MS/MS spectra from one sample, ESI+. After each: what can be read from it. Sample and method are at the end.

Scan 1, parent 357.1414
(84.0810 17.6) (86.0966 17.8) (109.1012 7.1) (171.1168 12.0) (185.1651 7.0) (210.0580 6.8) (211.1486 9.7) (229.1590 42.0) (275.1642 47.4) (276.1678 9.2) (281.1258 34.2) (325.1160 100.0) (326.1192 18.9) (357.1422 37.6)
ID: C17H22N2NaO5+; most likely C17H22N2O5 as [M+Na]+. No structure assigned. This ion alone may not settle the call. Confidence 0.92. Eluted at 3.0 min.
Peak assignments: 357.1422 C17H22N2NaO5+ precursor | 325.1160 C16H18N2NaO4+ loss of CH4O | 281.1258 C15H18N2NaO2+ loss of C2H4O3 | 229.1590 C16H21O+ loss of CHN2NaO4 | 211.1486 C16H19+ loss of CH3N2NaO5 | 171.1168 C13H15+ loss of C4H7N2NaO5 | 109.1012 C8H13+ | 86.0966 C5H12N+ | 84.0810 C5H10N+

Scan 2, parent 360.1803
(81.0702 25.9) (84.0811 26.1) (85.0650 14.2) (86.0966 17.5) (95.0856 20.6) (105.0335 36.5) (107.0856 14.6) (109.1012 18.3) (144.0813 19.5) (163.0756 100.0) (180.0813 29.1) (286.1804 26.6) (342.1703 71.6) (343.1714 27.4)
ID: Tentative composition C20H26NO5+. Confidence 0.80. Eluted at 3.1 min.
Peak assignments: 342.1703 C20H24NO4+ loss of H2O | 286.1804 C18H24NO2+ loss of C2H2O3 | 180.0813 C13H10N+ loss of C7H16O5 | 163.0756 C10H11O2+ loss of C10H15NO3 | 144.0813 C10H10N+ | 109.1012 C8H13+ | 107.0856 C8H11+ | 105.0335 C7H5O+ | 95.0856 C7H11+ | 86.0966 C5H12N+ | 85.0650 C5H9O+ | 84.0811 C5H10N+ | 81.0702 C6H9+

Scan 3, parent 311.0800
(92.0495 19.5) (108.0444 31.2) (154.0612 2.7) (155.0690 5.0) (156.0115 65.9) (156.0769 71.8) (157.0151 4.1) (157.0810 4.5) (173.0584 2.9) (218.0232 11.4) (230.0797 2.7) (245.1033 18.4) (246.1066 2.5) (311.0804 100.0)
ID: [M+H]+, C12H14N4O4S, c1(OC)cc(NS(=O)(=O)c2ccc(N)cc2)nc(OC)n1, Sulfadimethoxine [level 2] The isomer Sulfadoxine (COc1ncnc(NS(=O)(=O)c2ccc(N)cc2)c1OC) fits about as well. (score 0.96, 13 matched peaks). Eluted at 3.1 min.
Peak assignments: 311.0804 C12H15N4O4S+ precursor | 245.1033 C12H13N4O2+ loss of H2O2S | 218.0232 C6H8N3O4S+ loss of C6H7N | 156.0769 C6H10N3O2+ loss of C6H5NO2S | 156.0115 C6H6NO2S+ loss of C6H9N3O2 | 154.0612 C6H8N3O2+ loss of C6H7NO2S | 108.0444 C6H6NO+ | 92.0495 C6H6N+

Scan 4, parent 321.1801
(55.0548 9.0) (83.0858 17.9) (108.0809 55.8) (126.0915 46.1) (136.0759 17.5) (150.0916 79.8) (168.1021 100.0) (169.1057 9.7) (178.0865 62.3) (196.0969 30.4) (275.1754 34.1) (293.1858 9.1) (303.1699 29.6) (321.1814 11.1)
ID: C17H25N2O4+; most likely C17H24N2O4 as [M+H]+. No structure assigned. Confidence 0.92. Eluted at 3.1 min.
Peak assignments: 321.1814 C17H25N2O4+ precursor | 303.1699 C17H23N2O3+ loss of H2O | 293.1858 C16H25N2O3+ loss of CO | 275.1754 C16H23N2O2+ loss of CH2O2 | 196.0969 C10H14NO3+ loss of C7H11NO | 178.0865 C10H12NO2+ loss of C7H13NO2 | 168.1021 C9H14NO2+ loss of C8H11NO2 | 150.0916 C9H12NO+ loss of C8H13NO3 | 136.0759 C8H10NO+ loss of C9H15NO3 | 126.0915 C7H12NO+ loss of C10H13NO3 | 108.0809 C7H10N+ | 83.0858 C6H11+ | 55.0548 C4H7+

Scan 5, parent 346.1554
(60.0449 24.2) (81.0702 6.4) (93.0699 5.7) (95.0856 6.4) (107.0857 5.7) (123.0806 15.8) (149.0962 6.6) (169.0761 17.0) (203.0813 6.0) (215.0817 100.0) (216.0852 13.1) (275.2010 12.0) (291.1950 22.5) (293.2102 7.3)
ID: C21H20N3O2+; most likely C21H19N3O2 as [M+H]+. No structure assigned. Confidence 0.97. Eluted at 3.2 min.
Peak assignments: 215.0817 C12H11N2O2+ loss of C9H9N | 203.0813 C11H11N2O2+ loss of C10H9N | 169.0761 C11H9N2+ loss of C10H11NO2 | 149.0962 C10H13O+ loss of C11H7N3O | 123.0806 C8H11O+ | 107.0857 C8H11+ | 95.0856 C7H11+ | 93.0699 C7H9+ | 81.0702 C6H9+ | 60.0449 C2H6NO+
Chance of each structure for C21H19N3O2 [M+H]+: O=C(O)C1Cc2c([nH]c3ccccc23)C(Cc2c[nH]c3ccccc23)N1 (48%) | O=C(O)C1Cc2c([nH]c3ccccc23)C(Cc2cc3ccccc3[nH]2)N1 (7%) | O=C1NC(Cc2c[nH]c3ccccc23)C(=O)N2Cc3ccccc3CC12 (3%) | something else (42%)

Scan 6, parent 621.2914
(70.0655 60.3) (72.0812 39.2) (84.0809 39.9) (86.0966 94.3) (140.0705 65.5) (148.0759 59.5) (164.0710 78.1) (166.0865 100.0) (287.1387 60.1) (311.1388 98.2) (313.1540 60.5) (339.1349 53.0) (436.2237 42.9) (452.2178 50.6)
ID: C33H41N4O8+; most likely C33H40N4O8 as [M+H]+. No structure assigned. Confidence 0.95. Eluted at 3.2 min.
Peak assignments: 452.2178 C25H30N3O5+ loss of C8H11NO3 | 436.2237 C25H30N3O4+ loss of C8H11NO4 | 339.1349 C19H19N2O4+ | 313.1540 C18H21N2O3+ | 311.1388 C18H19N2O3+ | 287.1387 C16H19N2O3+ | 166.0865 C9H12NO2+ | 164.0710 C9H10NO2+ | 148.0759 C9H10NO+ | 140.0705 C7H10NO2+ | 86.0966 C5H12N+ | 84.0809 C5H10N+ | 72.0812 C4H10N+ | 70.0655 C4H8N+

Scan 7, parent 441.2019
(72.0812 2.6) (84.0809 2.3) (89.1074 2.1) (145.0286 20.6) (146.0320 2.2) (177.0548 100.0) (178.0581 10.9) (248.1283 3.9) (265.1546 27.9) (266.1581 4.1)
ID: Neutral formula C24H28N2O6 ([M+H]+); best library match Diferuloyl putrescine, SMILES COc1cc(C=CC(=O)NCCCCNC(=O)C=Cc2ccc(O)c(OC)c2)ccc1O. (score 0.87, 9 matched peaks). Eluted at 3.2 min.
Peak assignments: 265.1546 C14H21N2O3+ (*NCCCCNC(=O)C=Cc1ccc(O)c(OC)c1) | 248.1283 C14H18NO3+ (*CCCCNC(=O)C=Cc1ccc(O)c(OC)c1) | 177.0548 C10H9O3+ feruloyl acylium | 145.0286 C9H5O2+

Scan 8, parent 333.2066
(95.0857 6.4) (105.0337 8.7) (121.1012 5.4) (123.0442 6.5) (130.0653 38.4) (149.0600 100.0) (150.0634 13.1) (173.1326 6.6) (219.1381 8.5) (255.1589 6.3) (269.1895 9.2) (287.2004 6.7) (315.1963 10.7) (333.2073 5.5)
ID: Composition C20H29O4+; not identified further. Confidence 0.98. Eluted at 3.2 min.
Peak assignments: 333.2073 C20H29O4+ precursor | 315.1963 C20H27O3+ loss of H2O | 287.2004 C19H27O2+ loss of CH2O2 | 269.1895 C19H25O+ loss of CH2O2 + H2O | 255.1589 C14H23O4+ loss of C6H6 | 219.1381 C14H19O2+ loss of C6H10O2 | 173.1326 C13H17+ loss of C7H12O4 | 149.0600 C9H9O2+ loss of C11H20O2 | 123.0442 C7H7O2+ | 121.1012 C9H13+ | 105.0337 C7H5O+ | 95.0857 C7H11+

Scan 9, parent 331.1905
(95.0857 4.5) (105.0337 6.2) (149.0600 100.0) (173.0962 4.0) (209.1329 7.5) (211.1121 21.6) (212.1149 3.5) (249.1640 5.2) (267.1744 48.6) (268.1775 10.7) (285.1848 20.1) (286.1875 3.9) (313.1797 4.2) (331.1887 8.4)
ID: Composition C20H27O4+; not identified further. Confidence 0.99. Eluted at 3.3 min.
Peak assignments: 331.1887 C20H27O4+ precursor | 313.1797 C20H25O3+ loss of H2O | 285.1848 C19H25O2+ loss of CH2O2 | 267.1744 C19H23O+ loss of CH2O2 + H2O | 249.1640 C19H21+ loss of CH6O4 | 211.1121 C15H15O+ loss of C5H12O3 | 209.1329 C16H17+ loss of C4H10O4 | 173.0962 C12H13O+ loss of C8H14O3 | 149.0600 C9H9O2+ loss of C11H18O2 | 105.0337 C7H5O+ | 95.0857 C7H11+

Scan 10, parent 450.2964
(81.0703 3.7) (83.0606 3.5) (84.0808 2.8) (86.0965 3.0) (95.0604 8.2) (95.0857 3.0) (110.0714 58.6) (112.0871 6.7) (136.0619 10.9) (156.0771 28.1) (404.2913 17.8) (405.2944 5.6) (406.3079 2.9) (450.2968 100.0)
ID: Level 3: related to FA 18:2 amide of histidine, with +O2 (+31.9898 Da). Formula C24H39N3O5, [M+H]+. The link is tentative. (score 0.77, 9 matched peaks). Eluted at 3.3 min.
Peak assignments: 450.2968 C24H40N3O5+ precursor | 404.2913 C23H38N3O3+ loss of CH2O2 | 156.0771 C6H10N3O2+ | 112.0871 C5H10N3+ | 110.0714 C5H8N3+ | 95.0857 C7H11+ | 95.0604 C5H7N2+ | 83.0606 C4H7N2+ | 81.0703 C6H9+

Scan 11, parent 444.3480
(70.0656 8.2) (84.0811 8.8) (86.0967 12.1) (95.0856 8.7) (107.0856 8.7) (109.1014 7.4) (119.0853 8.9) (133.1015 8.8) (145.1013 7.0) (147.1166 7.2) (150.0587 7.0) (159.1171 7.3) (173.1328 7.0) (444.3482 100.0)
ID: Tentative composition C28H46NO3+. Confidence 0.72. Eluted at 3.3 min.
Peak assignments: 444.3482 C28H46NO3+ precursor | 173.1328 C13H17+ | 159.1171 C12H15+ | 147.1166 C11H15+ | 145.1013 C11H13+ | 133.1015 C10H13+ | 119.0853 C9H11+ | 109.1014 C8H13+ | 107.0856 C8H11+ | 95.0856 C7H11+ | 86.0967 C5H12N+ | 84.0811 C5H10N+ | 70.0656 C4H8N+

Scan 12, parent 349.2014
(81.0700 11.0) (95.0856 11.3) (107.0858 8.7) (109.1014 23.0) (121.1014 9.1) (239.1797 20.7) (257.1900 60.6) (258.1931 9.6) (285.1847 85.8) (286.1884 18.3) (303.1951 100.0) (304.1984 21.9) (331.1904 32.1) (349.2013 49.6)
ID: C20H29O5+; most likely C20H28O5 as [M+H]+. No structure assigned. Confidence 0.99. Eluted at 3.3 min.
Peak assignments: 349.2013 C20H29O5+ precursor | 331.1904 C20H27O4+ loss of H2O | 303.1951 C19H27O3+ loss of CH2O2 | 285.1847 C19H25O2+ loss of CH2O2 + H2O | 257.1900 C18H25O+ loss of C2H4O4 | 239.1797 C18H23+ loss of C2H6O5 | 121.1014 C9H13+ | 109.1014 C8H13+ | 107.0858 C8H11+ | 95.0856 C7H11+ | 81.0700 C6H9+
Chance of each structure for C20H28O5 [M+H]+: Gibberellin A53, C=C1CC23CC1(O)CCC2C1(C)CCCC(C)(C(=O)O)C1C3C(=O)O (9%) | C=C1CC23CC1CCC2C1(CO)CCCC(C)(C(=O)O)C1C3C(=O)O (7%) | C=C1CC2(C=O)CC1CCC2C1(C)CCCC(C)(C(=O)O)C1C(=O)O (3%) | something else (81%)

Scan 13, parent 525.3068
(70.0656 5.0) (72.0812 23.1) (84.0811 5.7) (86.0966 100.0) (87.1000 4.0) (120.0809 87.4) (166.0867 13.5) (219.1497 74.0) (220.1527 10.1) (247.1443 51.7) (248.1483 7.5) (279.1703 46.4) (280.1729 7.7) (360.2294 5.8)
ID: C29H41N4O5+; most likely C29H40N4O5 as [M+H]+. No structure assigned. Confidence 0.99. Eluted at 3.3 min.
Peak assignments: 360.2294 C20H30N3O3+ loss of C9H11NO2 | 279.1703 C15H23N2O3+ | 247.1443 C14H19N2O2+ | 219.1497 C13H19N2O+ | 166.0867 C9H12NO2+ | 86.0966 C5H12N+ | 84.0811 C5H10N+ | 72.0812 C4H10N+ | 70.0656 C4H8N+
Chance of each structure for C29H40N4O5 [M+H]+: CC(C)CC(NC(=O)C(NC(=O)C(N)Cc1ccccc1)C(C)C)C(=O)NC(Cc1ccccc1)C(=O)O (in silico) (18%) | CCC(C)C(NC(=O)C(NC(=O)C(N)Cc1ccccc1)C(C)C)C(=O)NC(Cc1ccccc1)C(=O)O (in silico) (5%) | something else (77%)

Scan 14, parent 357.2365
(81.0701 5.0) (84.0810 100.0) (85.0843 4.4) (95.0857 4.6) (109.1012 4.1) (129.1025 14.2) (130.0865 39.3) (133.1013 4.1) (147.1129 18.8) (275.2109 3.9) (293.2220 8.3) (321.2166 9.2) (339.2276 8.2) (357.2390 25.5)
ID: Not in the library, but it fragments like FA 12:2 amide of lysine offset by +31.9898 = +O2. Formula C18H32N2O5, [M+H]+. Reads as two more oxygens. The scaffold is a hypothesis. Eluted at 3.3 min.
Peak assignments: 357.2390 C18H33N2O5+ precursor | 339.2276 C18H31N2O4+ loss of H2O | 321.2166 C18H29N2O3+ loss of 2 H2O | 147.1129 C6H15N2O2+ | 133.1013 C10H13+ | 109.1012 C8H13+ | 95.0857 C7H11+ | 84.0810 C5H10N+ | 81.0701 C6H9+

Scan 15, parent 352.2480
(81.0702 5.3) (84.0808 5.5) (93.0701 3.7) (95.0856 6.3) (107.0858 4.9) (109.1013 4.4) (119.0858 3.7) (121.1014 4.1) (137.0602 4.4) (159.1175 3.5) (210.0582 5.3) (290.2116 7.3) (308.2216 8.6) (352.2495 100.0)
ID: Tentative composition C20H34NO4+. Confidence 0.80. Eluted at 3.4 min.
Peak assignments: 352.2495 C20H34NO4+ precursor | 308.2216 C18H30NO3+ loss of C2H4O | 290.2116 C18H28NO2+ loss of C2H6O2 | 159.1175 C12H15+ loss of C8H19NO4 | 137.0602 C8H9O2+ | 121.1014 C9H13+ | 119.0858 C9H11+ | 109.1013 C8H13+ | 107.0858 C8H11+ | 95.0856 C7H11+ | 93.0701 C7H9+ | 84.0808 C5H10N+ | 81.0702 C6H9+

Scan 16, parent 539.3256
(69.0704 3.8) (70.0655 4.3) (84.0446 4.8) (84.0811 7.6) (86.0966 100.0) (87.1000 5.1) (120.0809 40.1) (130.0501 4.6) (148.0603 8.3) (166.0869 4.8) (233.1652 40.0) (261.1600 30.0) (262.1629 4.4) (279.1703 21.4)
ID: Composition C30H43N4O5+; not identified further. Confidence 1.00. Eluted at 3.4 min.
Peak assignments: 279.1703 C15H23N2O3+ | 261.1600 C15H21N2O2+ | 233.1652 C14H21N2O+ | 166.0869 C9H12NO2+ | 148.0603 C5H10NO4+ | 130.0501 C5H8NO3+ | 86.0966 C5H12N+ | 84.0811 C5H10N+ | 84.0446 C4H6NO+ | 70.0655 C4H8N+

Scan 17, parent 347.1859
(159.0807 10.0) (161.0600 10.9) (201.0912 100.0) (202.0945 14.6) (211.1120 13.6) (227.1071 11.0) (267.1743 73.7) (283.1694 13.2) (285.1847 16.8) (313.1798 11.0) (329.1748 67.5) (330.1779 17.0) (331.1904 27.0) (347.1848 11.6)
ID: Composition C20H27O5+; not identified further. Confidence 1.00. Eluted at 3.4 min.
Peak assignments: 347.1848 C20H27O5+ precursor | 329.1748 C20H25O4+ loss of H2O | 285.1847 C19H25O2+ loss of CH2O3 | 283.1694 C19H23O2+ loss of CH2O2 + H2O | 267.1743 C19H23O+ loss of CH4O4 | 227.1071 C15H15O2+ loss of C5H12O3 | 211.1120 C15H15O+ loss of C5H12O4 | 201.0912 C13H13O2+ loss of C7H14O3 | 161.0600 C10H9O2+ loss of C10H18O3 | 159.0807 C11H11O+ loss of C9H16O4

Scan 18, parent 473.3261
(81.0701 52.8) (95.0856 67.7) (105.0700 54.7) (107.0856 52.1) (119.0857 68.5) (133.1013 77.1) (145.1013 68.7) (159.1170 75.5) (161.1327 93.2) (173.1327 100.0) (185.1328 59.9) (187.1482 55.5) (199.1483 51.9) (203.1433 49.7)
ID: Composition C29H45O5+; not identified further. Confidence 1.00. Eluted at 3.4 min.
Peak assignments: 203.1433 C14H19O+ | 199.1483 C15H19+ | 187.1482 C14H19+ | 185.1328 C14H17+ | 173.1327 C13H17+ | 161.1327 C12H17+ | 159.1170 C12H15+ | 145.1013 C11H13+ | 133.1013 C10H13+ | 119.0857 C9H11+ | 107.0856 C8H11+ | 105.0700 C8H9+ | 95.0856 C7H11+ | 81.0701 C6H9+

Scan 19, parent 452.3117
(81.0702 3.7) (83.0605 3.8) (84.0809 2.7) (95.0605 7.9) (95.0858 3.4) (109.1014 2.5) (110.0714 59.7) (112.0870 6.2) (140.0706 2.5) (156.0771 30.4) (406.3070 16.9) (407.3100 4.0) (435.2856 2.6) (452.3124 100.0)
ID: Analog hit: FA 18:2 amide of histidine | [M+H]+ | delta +34.0055 | +H2O2. Formula C24H41N3O5, [M+H]+. The link is tentative. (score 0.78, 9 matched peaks). Eluted at 3.5 min.
Peak assignments: 452.3124 C24H42N3O5+ precursor | 406.3070 C23H40N3O3+ loss of CH2O2 | 156.0771 C6H10N3O2+ | 112.0870 C5H10N3+ | 110.0714 C5H8N3+ | 95.0858 C7H11+ | 95.0605 C5H7N2+ | 83.0605 C4H7N2+ | 81.0702 C6H9+

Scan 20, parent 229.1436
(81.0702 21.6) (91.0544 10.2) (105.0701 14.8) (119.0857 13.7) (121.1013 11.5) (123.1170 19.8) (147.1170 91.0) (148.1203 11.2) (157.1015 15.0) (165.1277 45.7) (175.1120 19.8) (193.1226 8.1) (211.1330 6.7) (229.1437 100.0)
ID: Level 3: C12H20O4 | [M+H]+ | FA 12:2;O2 or isomer. Eluted at 3.5 min.
Peak assignments: 229.1437 C12H21O4+ precursor | 193.1226 C12H17O2+ loss of 2 H2O | 175.1120 C12H15O+ loss of 3 H2O | 165.1277 C11H17O+ loss of CH2O2 + H2O | 157.1015 C12H13+ loss of H8O4 | 147.1170 C11H15+ loss of CH6O4 | 123.1170 C9H15+ loss of C3H6O4 | 121.1013 C9H13+ loss of C3H8O4 | 119.0857 C9H11+ loss of C3H10O4 | 105.0701 C8H9+ loss of C4H12O4 | 91.0544 C7H7+ loss of C5H14O4 | 81.0702 C6H9+ loss of C6H12O4

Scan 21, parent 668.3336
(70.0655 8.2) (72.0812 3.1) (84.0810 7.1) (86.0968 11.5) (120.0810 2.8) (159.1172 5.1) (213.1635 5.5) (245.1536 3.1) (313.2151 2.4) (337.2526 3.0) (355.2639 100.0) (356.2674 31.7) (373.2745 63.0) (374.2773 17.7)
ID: C30H54NO13S+; most likely C30H50O13S as [M+NH4]+. No structure assigned. Confidence 0.95. Eluted at 3.5 min.
Peak assignments: 373.2745 C24H37O3+ | 355.2639 C24H35O2+ | 213.1635 C16H21+ | 159.1172 C12H15+

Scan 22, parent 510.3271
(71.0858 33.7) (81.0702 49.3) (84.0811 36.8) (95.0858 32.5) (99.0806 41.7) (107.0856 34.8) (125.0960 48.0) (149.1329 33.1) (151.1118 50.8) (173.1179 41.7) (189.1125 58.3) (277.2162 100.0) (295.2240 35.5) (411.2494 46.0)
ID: Composition C24H48NO10+; not identified further. Confidence 0.90. Eluted at 3.5 min.
Peak assignments: 277.2162 C18H29O2+ | 189.1125 C9H17O4+ | 173.1179 C9H17O3+ | 151.1118 C10H15O+ | 149.1329 C11H17+ | 125.0960 C8H13O+ | 107.0856 C8H11+ | 99.0806 C6H11O+ | 95.0858 C7H11+ | 81.0702 C6H9+ | 71.0858 C5H11+

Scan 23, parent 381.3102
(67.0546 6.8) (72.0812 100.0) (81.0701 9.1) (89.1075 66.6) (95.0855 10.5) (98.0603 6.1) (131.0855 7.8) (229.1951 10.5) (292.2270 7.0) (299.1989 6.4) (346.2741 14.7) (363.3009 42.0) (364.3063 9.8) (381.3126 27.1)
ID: C22H41N2O3+; most likely C22H40N2O3 as [M+H]+. No structure assigned. Confidence 0.82. Eluted at 3.5 min.
Peak assignments: 381.3126 C22H41N2O3+ precursor | 363.3009 C22H39N2O2+ loss of H2O | 346.2741 C22H36NO2+ loss of H2O + NH3 | 292.2270 C18H30NO2+ loss of C4H11NO | 131.0855 C10H11+ | 98.0603 C5H8NO+ | 95.0855 C7H11+ | 89.1075 C4H13N2+ | 81.0701 C6H9+ | 72.0812 C4H10N+ | 67.0546 C5H7+
Chance of each structure for C22H40N2O3 [M+H]+: CCCCCC(O)C=CC1CCC(=O)C1CCCCC(=O)NCCCCN (in silico) (11%) | something else (89%)

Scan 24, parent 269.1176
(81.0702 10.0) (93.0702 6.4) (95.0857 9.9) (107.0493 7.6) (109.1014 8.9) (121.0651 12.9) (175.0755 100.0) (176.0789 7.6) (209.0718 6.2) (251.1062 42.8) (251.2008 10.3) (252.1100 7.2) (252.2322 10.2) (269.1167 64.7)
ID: Composition C17H17O3+; not identified further. Confidence 1.00. Eluted at 3.5 min.
Peak assignments: 269.1167 C17H17O3+ precursor | 251.1062 C17H15O2+ loss of H2O | 175.0755 C11H11O2+ loss of C6H6O | 121.0651 C8H9O+ loss of C9H8O2 | 107.0493 C7H7O+ loss of C10H10O2 | 95.0857 C7H11+ loss of C10H6O3 | 93.0702 C7H9+ loss of C10H8O3 | 81.0702 C6H9+ loss of C11H8O3

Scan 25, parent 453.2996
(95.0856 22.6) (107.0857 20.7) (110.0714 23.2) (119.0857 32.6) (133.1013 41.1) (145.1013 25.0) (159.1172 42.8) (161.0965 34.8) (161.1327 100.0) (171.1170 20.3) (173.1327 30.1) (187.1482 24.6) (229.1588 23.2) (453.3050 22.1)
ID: Composition C29H41O4+; not identified further. Confidence 0.92. Eluted at 3.6 min.
Peak assignments: 453.3050 C29H41O4+ precursor | 229.1588 C16H21O+ | 187.1482 C14H19+ | 173.1327 C13H17+ | 171.1170 C13H15+ | 161.1327 C12H17+ | 161.0965 C11H13O+ | 159.1172 C12H15+ | 145.1013 C11H13+ | 133.1013 C10H13+ | 119.0857 C9H11+ | 107.0857 C8H11+ | 95.0856 C7H11+

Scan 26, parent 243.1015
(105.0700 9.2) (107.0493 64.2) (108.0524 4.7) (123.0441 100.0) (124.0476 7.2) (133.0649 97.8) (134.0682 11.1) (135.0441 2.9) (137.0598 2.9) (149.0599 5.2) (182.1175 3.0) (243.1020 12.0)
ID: C15H14O3, seen as [M+H]+. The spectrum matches Equol, c1(O)ccc2c(c1)OCC(c1ccc(O)cc1)C2 (MSI level 2). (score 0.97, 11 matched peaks). Eluted at 3.6 min.
Peak assignments: 243.1020 C15H15O3+ precursor | 149.0599 C9H9O2+ (*C1COc2cc(O)ccc2C1) | 137.0598 C8H9O2+ loss of C7H6O | 135.0441 C8H7O2+ loss of C7H8O | 133.0649 C9H9O+ loss of C6H6O2 | 123.0441 C7H7O2+ loss of C8H8O | 107.0493 C7H7O+ hydroxybenzyl | 105.0700 C8H9+ loss of C7H6O3

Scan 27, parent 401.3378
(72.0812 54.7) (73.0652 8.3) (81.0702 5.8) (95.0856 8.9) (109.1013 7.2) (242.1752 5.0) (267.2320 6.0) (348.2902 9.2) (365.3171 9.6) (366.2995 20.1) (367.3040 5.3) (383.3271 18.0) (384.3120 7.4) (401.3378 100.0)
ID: C22H45N2O4+; most likely C22H44N2O4 as [M+H]+. No structure assigned. Confidence 0.97. Eluted at 3.6 min.
Peak assignments: 401.3378 C22H45N2O4+ precursor | 384.3120 C22H42NO4+ loss of NH3 | 383.3271 C22H43N2O3+ loss of H2O | 366.2995 C22H40NO3+ loss of H2O + NH3 | 365.3171 C22H41N2O2+ loss of 2 H2O | 348.2902 C22H38NO2+ loss of 2 H2O + NH3 | 267.2320 C17H31O2+ loss of C5H14N2O2 | 242.1752 C13H24NO3+ loss of C9H21NO | 109.1013 C8H13+ | 95.0856 C7H11+ | 81.0702 C6H9+ | 73.0652 C4H9O+ | 72.0812 C4H10N+

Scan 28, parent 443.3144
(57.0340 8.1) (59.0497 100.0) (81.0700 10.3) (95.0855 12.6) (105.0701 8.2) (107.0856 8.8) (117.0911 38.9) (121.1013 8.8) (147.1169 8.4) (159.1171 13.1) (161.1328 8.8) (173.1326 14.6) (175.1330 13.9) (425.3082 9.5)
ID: Composition C28H43O4+; not identified further. Confidence 0.92. Eluted at 3.6 min.
Peak assignments: 425.3082 C28H41O3+ loss of H2O | 175.1330 C9H19O3+ | 173.1326 C13H17+ | 161.1328 C12H17+ | 159.1171 C12H15+ | 147.1169 C11H15+ | 121.1013 C9H13+ | 117.0911 C6H13O2+ | 107.0856 C8H11+ | 105.0701 C8H9+ | 95.0855 C7H11+ | 81.0700 C6H9+ | 59.0497 C3H7O+ | 57.0340 C3H5O+

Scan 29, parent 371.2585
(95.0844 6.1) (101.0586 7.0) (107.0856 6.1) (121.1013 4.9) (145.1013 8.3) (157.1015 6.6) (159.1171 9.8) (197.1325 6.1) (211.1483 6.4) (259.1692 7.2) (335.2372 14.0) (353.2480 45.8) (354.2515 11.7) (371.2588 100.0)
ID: Composition C24H35O3+; not identified further. Possibly formed in the source. Confidence 1.00. Eluted at 3.6 min.
Peak assignments: 371.2588 C24H35O3+ precursor | 353.2480 C24H33O2+ loss of H2O | 335.2372 C24H31O+ loss of 2 H2O | 259.1692 C17H23O2+ loss of C7H12O | 211.1483 C16H19+ loss of C8H16O3 | 197.1325 C15H17+ loss of C9H18O3 | 159.1171 C12H15+ | 157.1015 C12H13+ | 145.1013 C11H13+ | 121.1013 C9H13+ | 107.0856 C8H11+

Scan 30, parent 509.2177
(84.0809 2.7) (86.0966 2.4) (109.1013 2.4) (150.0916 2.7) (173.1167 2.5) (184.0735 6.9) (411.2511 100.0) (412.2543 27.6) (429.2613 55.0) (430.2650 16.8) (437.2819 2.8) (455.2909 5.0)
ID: C24H38NaO8S+; most likely C24H38O8S as [M+Na]+. No structure assigned. Confidence 0.98. Eluted at 3.6 min.
Peak assignments: 429.2613 C24H38NaO5+ loss of SO3 | 411.2511 C24H36NaO4+ loss of H2O4S
Chance of each structure for C24H38O8S [M+Na]+: CC(CCC(=O)O)C1CCC2C3C(O)CC4CC(OS(=O)(=O)O)CCC4(C)C3CC(=O)C12C (in silico) (13%) | CC(CCC(=O)O)C1CCC2C3C(OS(=O)(=O)O)CC4CC(=O)CCC4(C)C3CC(O)C12C (13%) | CC(CCC(=O)O)C1CCC2C3C(=O)CC4CC(O)CCC4(C)C3CC(OS(=O)(=O)O)C12C (in silico) (3%) | something else (71%)

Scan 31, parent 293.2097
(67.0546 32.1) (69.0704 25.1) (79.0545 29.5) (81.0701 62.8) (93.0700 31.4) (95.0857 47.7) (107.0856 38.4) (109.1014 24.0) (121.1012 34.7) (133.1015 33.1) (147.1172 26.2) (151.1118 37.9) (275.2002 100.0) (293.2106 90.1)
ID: Composition C18H29O3+; not identified further. Confidence 1.00. Eluted at 3.7 min.
Peak assignments: 293.2106 C18H29O3+ precursor | 275.2002 C18H27O2+ loss of H2O | 151.1118 C10H15O+ loss of C8H14O2 | 147.1172 C11H15+ loss of C7H14O3 | 133.1015 C10H13+ loss of C8H16O3 | 121.1012 C9H13+ loss of C9H16O3 | 109.1014 C8H13+ loss of C10H16O3 | 107.0856 C8H11+ loss of C10H18O3 | 95.0857 C7H11+ loss of C11H18O3 | 93.0700 C7H9+ | 81.0701 C6H9+ | 79.0545 C6H7+ | 69.0704 C5H9+ | 67.0546 C5H7+

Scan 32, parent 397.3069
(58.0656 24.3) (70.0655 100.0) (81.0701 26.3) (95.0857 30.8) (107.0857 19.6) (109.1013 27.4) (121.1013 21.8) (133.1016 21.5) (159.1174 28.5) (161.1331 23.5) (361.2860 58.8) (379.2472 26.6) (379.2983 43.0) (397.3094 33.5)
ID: Tentative composition C22H41N2O4+. Confidence 0.57. Eluted at 3.7 min.
Peak assignments: 397.3094 C22H41N2O4+ precursor | 379.2983 C22H39N2O3+ loss of H2O | 361.2860 C22H37N2O2+ loss of 2 H2O | 161.1331 C12H17+ | 159.1174 C12H15+ | 133.1016 C10H13+ | 121.1013 C9H13+ | 109.1013 C8H13+ | 107.0857 C8H11+ | 95.0857 C7H11+ | 81.0701 C6H9+ | 70.0655 C4H8N+ | 58.0656 C3H8N+

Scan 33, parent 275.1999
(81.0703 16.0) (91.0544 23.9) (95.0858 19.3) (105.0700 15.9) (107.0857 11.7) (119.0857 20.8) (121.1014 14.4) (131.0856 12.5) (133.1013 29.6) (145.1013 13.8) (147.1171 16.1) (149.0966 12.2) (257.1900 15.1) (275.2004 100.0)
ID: Composition C18H27O2+; not identified further. Confidence 1.00. Eluted at 3.7 min.
Peak assignments: 275.2004 C18H27O2+ precursor | 257.1900 C18H25O+ loss of H2O | 149.0966 C10H13O+ loss of C8H14O | 147.1171 C11H15+ loss of C7H12O2 | 145.1013 C11H13+ loss of C7H14O2 | 133.1013 C10H13+ loss of C8H14O2 | 131.0856 C10H11+ loss of C8H16O2 | 121.1014 C9H13+ loss of C9H14O2 | 119.0857 C9H11+ loss of C9H16O2 | 107.0857 C8H11+ loss of C10H16O2 | 105.0700 C8H9+ loss of C10H18O2 | 95.0858 C7H11+ loss of C11H16O2 | 91.0544 C7H7+ loss of C11H20O2 | 81.0703 C6H9+ loss of C12H18O2

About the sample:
Species: Mus musculus
MS platform: Q Exactive
Strain: C57BL/6N
Method: C18 UHPLC, Q Exactive, positive mode
Material: feces
Dataset: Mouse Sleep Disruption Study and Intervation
